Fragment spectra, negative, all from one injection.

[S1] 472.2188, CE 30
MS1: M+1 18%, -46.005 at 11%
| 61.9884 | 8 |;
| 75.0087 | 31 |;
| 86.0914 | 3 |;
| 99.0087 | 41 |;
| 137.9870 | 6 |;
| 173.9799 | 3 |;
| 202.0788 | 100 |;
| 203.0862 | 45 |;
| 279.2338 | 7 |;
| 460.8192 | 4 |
The ion is best explained as C22H34NO10-. Retention time: 1.0 min.
Peak assignments: 279.2338 = C18H31O2- loss of C4H3NO8; 99.0087 = C4H3O3-; 75.0087 = C2H3O3-

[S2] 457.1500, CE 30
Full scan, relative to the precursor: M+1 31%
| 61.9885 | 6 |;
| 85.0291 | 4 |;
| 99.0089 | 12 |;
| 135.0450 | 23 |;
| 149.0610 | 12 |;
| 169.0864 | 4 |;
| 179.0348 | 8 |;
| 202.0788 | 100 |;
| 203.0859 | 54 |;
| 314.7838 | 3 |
Best formula C24H26O9 as [M-H]-; not identified further. Retention time: 1.1 min.
Peak assignments: 179.0348 = C9H7O4-; 149.0610 = C9H9O2-; 135.0450 = C8H7O2-; 99.0089 = C4H3O3-; 85.0291 = C4H5O2-

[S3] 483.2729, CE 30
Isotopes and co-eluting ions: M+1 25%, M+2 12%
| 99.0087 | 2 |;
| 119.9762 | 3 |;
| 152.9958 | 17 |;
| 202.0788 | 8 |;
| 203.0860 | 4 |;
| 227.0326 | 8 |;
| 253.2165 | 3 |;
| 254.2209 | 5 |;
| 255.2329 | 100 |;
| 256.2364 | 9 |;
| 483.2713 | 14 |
Level 3: LPG 16:0 | C22H45O9P | [M-H]-. Retention time: 1.1 min.
Peak assignments: 483.2713 = C22H44O9P- (precursor); 255.2329 = C16H31O2-; 227.0326 = C6H12O7P-; 152.9958 = C3H6O5P-

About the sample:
Acquired on: Thermo Orbitrap Exploris 120
Study design: Untargeted metabolomics of wild-type and CRISPR TIGAR-knockout HT-29 Cl.16E goblet-like colon cells grown in bicarbonate-free DMEM with dialyzed serum. The design compares knockout with wild type, three biological replicates each, to see effects on the pentose phosphate pathway.
Run type: pooled QC
Sample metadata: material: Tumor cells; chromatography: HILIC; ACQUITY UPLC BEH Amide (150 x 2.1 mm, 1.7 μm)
Project: Comparative Untargeted Metabolomics of TIGAR-Knockout and Control HT29 CL.16E Cells
Accession: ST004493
